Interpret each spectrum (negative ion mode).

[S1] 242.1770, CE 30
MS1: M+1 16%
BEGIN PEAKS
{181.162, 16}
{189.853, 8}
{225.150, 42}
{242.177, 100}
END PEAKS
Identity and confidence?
Composition C13H24NO3-; not identified further. It comes off at 4.2 min.
Assigned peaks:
m/z 225.150 C13H21O3-
m/z 242.177 C13H24NO3- precursor
Structure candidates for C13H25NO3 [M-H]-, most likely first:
0.08 2-amino-4-oxotridecanoic acid, CCCCCCCCCC(=O)CC(N)C(=O)O
0.03 Val-C8:0, CCCCCCCC(=O)NC(C(=O)O)C(C)C
0.89 other

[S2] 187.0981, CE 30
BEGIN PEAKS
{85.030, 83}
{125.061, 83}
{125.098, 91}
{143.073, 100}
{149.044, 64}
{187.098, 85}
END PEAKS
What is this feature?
Ion C9H15O4-, likely [M-H]- of C9H16O4; structure open. It comes off at 0.4 min.
Assigned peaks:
m/z 85.030 C4H5O2-
m/z 125.061 C7H9O2-
m/z 125.098 C8H13O-
m/z 143.073 C7H11O3-
m/z 187.098 C9H15O4- precursor

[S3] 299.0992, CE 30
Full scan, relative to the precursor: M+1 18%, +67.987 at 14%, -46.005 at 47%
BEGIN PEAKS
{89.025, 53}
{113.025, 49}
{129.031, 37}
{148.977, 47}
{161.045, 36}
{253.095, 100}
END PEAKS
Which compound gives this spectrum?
Composition C10H19O10-; not identified further. It comes off at 0.8 min.
Assigned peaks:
m/z 89.025 C3H5O3-
m/z 113.025 C5H5O3-
m/z 161.045 C6H9O5-
m/z 253.095 C9H17O8-

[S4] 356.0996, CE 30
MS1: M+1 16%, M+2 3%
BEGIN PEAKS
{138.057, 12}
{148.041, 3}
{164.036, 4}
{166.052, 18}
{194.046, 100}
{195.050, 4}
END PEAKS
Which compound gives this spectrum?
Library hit: HMBOA + O-Hex; C15H19NO9; [M-H]-; COc1ccc2c(c1)OC(OC1OC(CO)C(O)C(O)C1O)C(=O)N2. Regioisomers cannot be ruled out by MS2. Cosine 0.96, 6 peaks. It comes off at 3.6 min.
Assigned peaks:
m/z 138.057 C7H8NO2-
m/z 148.041 C8H6NO2-
m/z 166.052 C8H8NO3-
m/z 194.046 C9H8NO4-

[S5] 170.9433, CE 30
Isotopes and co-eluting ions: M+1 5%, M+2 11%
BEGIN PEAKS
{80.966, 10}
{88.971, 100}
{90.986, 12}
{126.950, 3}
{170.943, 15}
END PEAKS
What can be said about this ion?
Ion C2H3O5S2-, likely [M-H]- of C2H4O5S2; structure open. It comes off at 0.7 min.
Assigned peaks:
m/z 80.966 HO3S-
m/z 88.971 C2HO2S-
m/z 90.986 C2H3O2S-
m/z 170.943 C2H3O5S2- precursor
Structure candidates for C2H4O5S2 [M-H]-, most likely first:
0.14 2-sulfosulfanylacetic acid, O=C(O)CSS(=O)(=O)O
0.13 O=C(S)C(O)S(=O)(=O)O (in silico)
0.07 2-sulfanyl-2-sulfoacetic acid, O=C(O)C(S)S(=O)(=O)O
0.66 other

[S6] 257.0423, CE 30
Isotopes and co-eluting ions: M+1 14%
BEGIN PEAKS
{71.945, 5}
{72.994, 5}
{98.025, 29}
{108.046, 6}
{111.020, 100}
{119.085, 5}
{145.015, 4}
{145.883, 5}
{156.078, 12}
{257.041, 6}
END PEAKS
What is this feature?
Ion C9H9N2O7-, likely [M-H]- of C9H10N2O7; structure open. It comes off at 0.8 min.
Assigned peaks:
m/z 72.994 C2HO3-
m/z 98.025 C4H4NO2-
m/z 108.046 C6H6NO-
m/z 111.020 C4H3N2O2-
m/z 145.015 C5H5O5-
m/z 257.041 C9H9N2O7- precursor
Structure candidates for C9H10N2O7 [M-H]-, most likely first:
0.50 O=C(O)C1OC(n2ccc(=O)[nH]c2=O)C(O)C1O
0.50 other

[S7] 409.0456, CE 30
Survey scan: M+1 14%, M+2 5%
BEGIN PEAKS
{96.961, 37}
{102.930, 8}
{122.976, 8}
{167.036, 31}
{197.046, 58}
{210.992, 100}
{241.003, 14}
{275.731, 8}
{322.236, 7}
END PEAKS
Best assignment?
Composition C14H17O12S-; not identified further. Class: Benzene and substituted derivatives. It comes off at 0.7 min.
Assigned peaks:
m/z 96.961 HO4S-
m/z 122.976 C2H3O4S-
m/z 167.036 C8H7O4-
m/z 197.046 C9H9O5-
m/z 210.992 C5H7O7S-
m/z 241.003 C6H9O8S-

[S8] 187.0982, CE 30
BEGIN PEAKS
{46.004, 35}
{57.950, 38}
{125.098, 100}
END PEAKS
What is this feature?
Ion C9H15O4-, likely [M-H]- of C9H16O4; structure open. It comes off at 3.0 min.
Assigned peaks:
m/z 125.098 C8H13O-
Structure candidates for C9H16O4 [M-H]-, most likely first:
0.41 Azelaic acid, O=C(O)CCCCCCCC(=O)O
0.59 other

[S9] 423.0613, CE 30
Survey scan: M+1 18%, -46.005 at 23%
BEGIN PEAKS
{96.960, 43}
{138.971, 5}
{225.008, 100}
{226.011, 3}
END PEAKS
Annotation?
Composition C15H19O12S-; not identified further. Class: Benzene and substituted derivatives. It comes off at 0.8 min.
Assigned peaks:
m/z 96.960 HO4S-
m/z 138.971 C2H3O5S-
m/z 225.008 C6H9O7S-

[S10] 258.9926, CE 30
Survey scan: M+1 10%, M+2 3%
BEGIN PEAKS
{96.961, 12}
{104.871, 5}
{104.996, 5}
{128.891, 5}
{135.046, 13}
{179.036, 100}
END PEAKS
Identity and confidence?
Ion C9H7O7S-, likely [M-H]- of C9H8O7S; structure open. It comes off at 0.7 min.
Assigned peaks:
m/z 96.961 HO4S-
m/z 135.046 C8H7O2-
m/z 179.036 C9H7O4-

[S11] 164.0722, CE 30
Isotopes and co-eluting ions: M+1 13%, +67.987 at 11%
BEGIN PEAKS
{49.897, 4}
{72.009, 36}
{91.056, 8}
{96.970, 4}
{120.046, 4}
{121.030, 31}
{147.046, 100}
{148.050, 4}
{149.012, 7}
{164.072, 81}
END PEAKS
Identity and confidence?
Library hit: Phenylalanine; C9H11NO2; [M-H]-; NC(Cc1ccccc1)C(=O)O. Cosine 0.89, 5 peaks. It comes off at 1.2 min.
Assigned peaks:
m/z 72.009 C2H2NO2-
m/z 91.056 C7H7-
m/z 121.030 C7H5O2-
m/z 147.046 C9H7O2-
m/z 164.072 C9H10NO2- precursor

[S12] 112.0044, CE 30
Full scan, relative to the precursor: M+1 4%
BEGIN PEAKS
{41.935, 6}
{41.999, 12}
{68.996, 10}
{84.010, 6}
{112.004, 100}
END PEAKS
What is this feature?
Composition C4H2NO3-; not identified further. It comes off at 0.7 min.
Assigned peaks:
m/z 41.999 CNO-
m/z 84.010 C3H2NO2-
m/z 112.004 C4H2NO3- precursor

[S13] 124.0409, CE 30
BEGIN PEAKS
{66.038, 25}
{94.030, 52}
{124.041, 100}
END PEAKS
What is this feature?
Ion C6H6NO2-, likely [M-H]- of C6H7NO2; structure open. It comes off at 3.5 min.
Assigned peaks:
m/z 94.030 C5H4NO-
m/z 124.041 C6H6NO2- precursor
Structure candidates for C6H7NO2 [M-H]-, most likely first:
0.33 5-(hydroxymethyl)-1H-pyrrole-2-carbaldehyde, O=Cc1ccc(CO)[nH]1
0.11 4-(hydroxymethyl)-1H-pyrrole-2-carbaldehyde, O=Cc1cc(CO)c[nH]1
0.03 3-(hydroxymethyl)-1H-pyrrole-2-carbaldehyde, O=Cc1[nH]ccc1CO
0.53 other

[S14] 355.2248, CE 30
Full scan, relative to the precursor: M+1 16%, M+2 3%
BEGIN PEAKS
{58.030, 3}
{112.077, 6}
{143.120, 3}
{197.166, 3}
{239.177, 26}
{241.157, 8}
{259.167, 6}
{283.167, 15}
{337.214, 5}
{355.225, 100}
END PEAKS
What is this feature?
Ion C18H31N2O5-, likely [M-H]- of C18H32N2O5; structure open. It comes off at 4.0 min.
Assigned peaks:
m/z 58.030 C2H4NO-
m/z 112.077 C6H10NO-
m/z 143.120 C7H15N2O-
m/z 197.166 C11H21N2O-
m/z 239.177 C13H23N2O2-
m/z 241.157 C12H21N2O3-
m/z 259.167 C12H23N2O4-
m/z 283.167 C14H23N2O4-
m/z 337.214 C18H29N2O4-
m/z 355.225 C18H31N2O5- precursor

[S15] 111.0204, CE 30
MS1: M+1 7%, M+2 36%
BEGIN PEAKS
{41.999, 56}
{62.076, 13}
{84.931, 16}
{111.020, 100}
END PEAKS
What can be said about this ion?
Composition C4H3N2O2-; not identified further. It comes off at 1.9 min.
Assigned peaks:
m/z 41.999 CNO-
m/z 111.020 C4H3N2O2- precursor

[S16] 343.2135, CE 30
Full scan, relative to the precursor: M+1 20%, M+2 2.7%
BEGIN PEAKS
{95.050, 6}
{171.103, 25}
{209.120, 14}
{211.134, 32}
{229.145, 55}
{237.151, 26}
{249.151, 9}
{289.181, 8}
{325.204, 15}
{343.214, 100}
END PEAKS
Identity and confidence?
Ion C18H31O6-, likely [M-H]- of C18H32O6; structure open. Class: Fatty Acyls. It comes off at 3.8 min.
Assigned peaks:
m/z 95.050 C6H7O-
m/z 171.103 C9H15O3-
m/z 209.120 C12H17O3-
m/z 211.134 C12H19O3-
m/z 229.145 C12H21O4-
m/z 237.151 C14H21O3-
m/z 249.151 C15H21O3-
m/z 289.181 C18H25O3-
m/z 325.204 C18H29O5-
m/z 343.214 C18H31O6- precursor

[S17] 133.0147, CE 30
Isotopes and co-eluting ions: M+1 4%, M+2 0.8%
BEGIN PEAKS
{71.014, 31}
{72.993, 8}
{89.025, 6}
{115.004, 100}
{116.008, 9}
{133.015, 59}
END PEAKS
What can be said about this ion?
Putatively Malic acid (C4H6O5, [M-H]-): O=C(O)CC(O)C(=O)O. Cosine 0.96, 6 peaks. It comes off at 0.7 min.
Assigned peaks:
m/z 71.014 C3H3O2-
m/z 72.993 C2HO3-
m/z 89.025 C3H5O3-
m/z 115.004 C4H3O4-
m/z 133.015 C4H5O5- precursor

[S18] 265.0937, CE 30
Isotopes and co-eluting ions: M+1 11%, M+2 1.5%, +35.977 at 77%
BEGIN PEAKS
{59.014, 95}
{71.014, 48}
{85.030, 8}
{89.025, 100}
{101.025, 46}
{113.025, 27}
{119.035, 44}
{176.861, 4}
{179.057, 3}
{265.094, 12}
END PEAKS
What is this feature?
Composition C10H17O8-; not identified further. Class: Organooxygen compounds. It comes off at 0.7 min.
Assigned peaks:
m/z 59.014 C2H3O2-
m/z 71.014 C3H3O2-
m/z 85.030 C4H5O2-
m/z 89.025 C3H5O3-
m/z 101.025 C4H5O3-
m/z 113.025 C5H5O3-
m/z 119.035 C4H7O4-
m/z 265.094 C10H17O8- precursor

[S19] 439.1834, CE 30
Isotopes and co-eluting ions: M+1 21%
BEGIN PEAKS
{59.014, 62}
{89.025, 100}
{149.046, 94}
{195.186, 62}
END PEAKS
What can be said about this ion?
Composition C18H31O12-; not identified further. It comes off at 3.9 min.
Assigned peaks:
m/z 59.014 C2H3O2-
m/z 89.025 C3H5O3-
m/z 149.046 C5H9O5-
Structure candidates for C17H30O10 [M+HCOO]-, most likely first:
0.14 3-Hexenylvicianoside, CCC=CCCOC1OC(COC2OCC(O)C(O)C2O)C(O)C(O)C1O
0.05 CCC=CCCOC1OC(CO)C(O)C(O)C1OC1OCC(O)C(O)C1O
0.81 other

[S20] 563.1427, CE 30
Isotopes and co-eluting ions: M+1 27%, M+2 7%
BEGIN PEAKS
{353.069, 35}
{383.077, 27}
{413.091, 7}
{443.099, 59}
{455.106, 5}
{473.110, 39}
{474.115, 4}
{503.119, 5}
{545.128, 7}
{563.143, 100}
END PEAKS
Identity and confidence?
[M-H]- of C26H28O14: Isoschaftoside, O=c1cc(-c2ccc(O)cc2)oc2c(C3OC(CO)C(O)C(O)C3O)c(O)c(C3OCC(O)C(O)C3O)c(O)c12, or an isomer much like it. It comes off at 3.6 min.
Assigned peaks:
m/z 353.069 C19H13O7-
m/z 383.077 C20H15O8-
m/z 443.099 C22H19O10-
m/z 473.110 C23H21O11-
m/z 563.143 C26H27O14- precursor
Structure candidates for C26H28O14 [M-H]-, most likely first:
0.30 Schaftoside, O=c1cc(-c2ccc(O)cc2)oc2c(C3OCC(O)C(O)C3O)c(O)c(C3OC(CO)C(O)C(O)C3O)c(O)c12
0.30 Isoschaftoside, O=c1cc(-c2ccc(O)cc2)oc2c(C3OC(CO)C(O)C(O)C3O)c(O)c(C3OCC(O)C(O)C3O)c(O)c12
0.40 other

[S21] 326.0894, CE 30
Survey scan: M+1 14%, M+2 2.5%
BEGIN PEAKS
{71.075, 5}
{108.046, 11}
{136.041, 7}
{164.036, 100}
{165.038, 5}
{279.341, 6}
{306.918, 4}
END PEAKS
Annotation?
[M-H]- of C14H17NO8: HBOA + O-Hex, O=C1Nc2ccccc2OC1OC1OC(CO)C(O)C(O)C1O, or an isomer much like it. Class: Organooxygen compounds. It comes off at 3.0 min.
Assigned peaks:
m/z 108.046 C6H6NO-
m/z 136.041 C7H6NO2-
m/z 164.036 C8H6NO3-

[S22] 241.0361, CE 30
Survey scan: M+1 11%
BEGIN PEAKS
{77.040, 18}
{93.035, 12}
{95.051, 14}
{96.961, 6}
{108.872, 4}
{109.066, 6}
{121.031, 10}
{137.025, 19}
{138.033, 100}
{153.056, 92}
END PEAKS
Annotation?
Ion C10H9O7-, likely [M-H]- of C10H10O7; structure open. It comes off at 0.7 min.
Assigned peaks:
m/z 77.040 C6H5-
m/z 93.035 C6H5O-
m/z 95.051 C6H7O-
m/z 109.066 C7H9O-
m/z 121.031 C7H5O2-
m/z 137.025 C7H5O3-
m/z 138.033 C7H6O3-•
m/z 153.056 C8H9O3-

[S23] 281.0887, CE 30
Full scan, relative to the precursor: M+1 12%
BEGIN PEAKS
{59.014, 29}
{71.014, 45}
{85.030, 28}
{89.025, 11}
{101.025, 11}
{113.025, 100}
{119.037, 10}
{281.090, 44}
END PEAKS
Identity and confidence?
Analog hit: Difructose anhydride III | OCC1OC2(COC3(CO)OC(CO)C(O)C3O2)C(O)C1O | [M-H]- | delta -42.0106 | -C2H2O. Formula C10H18O9, [M-H]-. The link is tentative. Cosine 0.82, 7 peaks. It comes off at 0.7 min.
Assigned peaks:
m/z 59.014 C2H3O2-
m/z 71.014 C3H3O2-
m/z 85.030 C4H5O2-
m/z 89.025 C3H5O3-
m/z 101.025 C4H5O3-
m/z 113.025 C5H5O3-
m/z 281.090 C10H17O9- precursor

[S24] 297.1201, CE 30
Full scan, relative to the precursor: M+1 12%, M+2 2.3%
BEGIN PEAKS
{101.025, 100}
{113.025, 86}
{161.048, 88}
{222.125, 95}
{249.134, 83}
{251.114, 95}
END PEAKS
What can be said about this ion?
Composition C11H21O9-; not identified further. It comes off at 1.1 min.
Assigned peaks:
m/z 101.025 C4H5O3-
m/z 113.025 C5H5O3-
m/z 251.114 C10H19O7-

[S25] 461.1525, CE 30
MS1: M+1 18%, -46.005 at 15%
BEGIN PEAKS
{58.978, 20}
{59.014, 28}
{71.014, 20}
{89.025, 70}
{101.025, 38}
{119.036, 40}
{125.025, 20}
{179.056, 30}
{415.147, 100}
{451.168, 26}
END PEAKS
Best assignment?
Composition C16H29O15-; not identified further. It comes off at 0.8 min.
Assigned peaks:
m/z 59.014 C2H3O2-
m/z 71.014 C3H3O2-
m/z 89.025 C3H5O3-
m/z 101.025 C4H5O3-
m/z 119.036 C4H7O4-
m/z 125.025 C6H5O3-
m/z 179.056 C6H11O6-
m/z 415.147 C15H27O13-

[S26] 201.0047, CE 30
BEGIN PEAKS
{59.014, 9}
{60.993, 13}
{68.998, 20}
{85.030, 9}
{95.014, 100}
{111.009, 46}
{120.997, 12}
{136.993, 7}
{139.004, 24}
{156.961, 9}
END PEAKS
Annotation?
Ion C7H5O7-, likely [M-H]- of C7H6O7; structure open. It comes off at 0.7 min.
Assigned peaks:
m/z 60.993 CHO3-
m/z 68.998 C3HO2-
m/z 85.030 C4H5O2-
m/z 95.014 C5H3O2-
m/z 111.009 C5H3O3-
Structure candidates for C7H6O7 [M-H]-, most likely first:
0.10 carboxy 2-[(2S)-4-hydroxy-5-oxo-2H-furan-2-yl]acetate, O=C(O)OC(=O)CC1C=C(O)C(=O)O1
0.05 O=C(O)C1=CC(O)=C(O)C(C(=O)O)O1 (in silico)
0.85 other

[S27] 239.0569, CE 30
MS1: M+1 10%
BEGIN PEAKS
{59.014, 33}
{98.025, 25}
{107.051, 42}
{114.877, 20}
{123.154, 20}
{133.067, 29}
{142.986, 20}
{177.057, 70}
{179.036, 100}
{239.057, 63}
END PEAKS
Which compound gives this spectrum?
Composition C11H11O6-; not identified further. It comes off at 0.7 min.
Assigned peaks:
m/z 59.014 C2H3O2-
m/z 107.051 C7H7O-
m/z 133.067 C9H9O-
m/z 177.057 C10H9O3-
m/z 179.036 C9H7O4-
m/z 239.057 C11H11O6- precursor

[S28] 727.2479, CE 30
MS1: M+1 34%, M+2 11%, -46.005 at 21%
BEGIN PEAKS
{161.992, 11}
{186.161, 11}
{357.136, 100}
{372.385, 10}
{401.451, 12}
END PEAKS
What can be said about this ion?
Composition C33H43O18-; not identified further. It comes off at 3.7 min.
Assigned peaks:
m/z 357.136 C20H21O6-

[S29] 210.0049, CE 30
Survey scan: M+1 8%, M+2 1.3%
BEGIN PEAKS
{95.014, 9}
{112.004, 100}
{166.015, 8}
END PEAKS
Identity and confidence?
Ion C8H4NO6-, likely [M-H]- of C8H5NO6; structure open. It comes off at 0.7 min.
Assigned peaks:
m/z 95.014 C5H3O2-
m/z 112.004 C4H2NO3-
m/z 166.015 C7H4NO4-
Structure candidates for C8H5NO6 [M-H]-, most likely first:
0.06 O=C1C=CC(=O)ON2OC=CC(O1)C2=O
0.04 1,7,12-trioxa-5-azaspiro[5.6]dodeca-2,9-diene-4,8,11-trione, O=C1C=COC2(N1)OC(=O)C=CC(=O)O2
0.04 2,7-dioxa-1-azabicyclo[6.2.1]undec-4-ene-3,6,9,11-tetrone, O=C1C=CC(=O)ON2CC(=O)C(O1)C2=O
0.86 other

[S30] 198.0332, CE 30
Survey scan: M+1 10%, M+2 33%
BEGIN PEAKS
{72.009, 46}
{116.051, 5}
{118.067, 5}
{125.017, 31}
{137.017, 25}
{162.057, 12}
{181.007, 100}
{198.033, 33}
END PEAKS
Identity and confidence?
Composition C9H9ClNO2-; not identified further. It comes off at 1.8 min.
Assigned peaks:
m/z 72.009 C2H2NO2-
m/z 116.051 C8H6N-
m/z 118.067 C8H8N-
m/z 125.017 C7H6Cl-
m/z 137.017 C8H6Cl-
m/z 162.057 C9H8NO2-
m/z 181.007 C9H6ClO2-
m/z 198.033 C9H9ClNO2- precursor

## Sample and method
Mass spectrometer: Thermo Orbitrap Exploris 120
Preparation in this study: Milk culture extracted with methanol and methyl tert-butyl ether, filtered 0.22 um; reversed-phase UHPLC (HSS T3) on Orbitrap, full scan m/z 70-1050, positive and negative ESI; Compound Discoverer.
Study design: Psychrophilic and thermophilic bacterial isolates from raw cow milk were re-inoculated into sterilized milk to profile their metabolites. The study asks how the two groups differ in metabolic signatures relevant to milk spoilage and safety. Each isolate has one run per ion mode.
Run details: group: thermophile; strain: isolate BR2; treatment: thermophilic isolate inoculated, 55 C for 48 hours; material: sterilized milk culture; method: negative ion mode
Title: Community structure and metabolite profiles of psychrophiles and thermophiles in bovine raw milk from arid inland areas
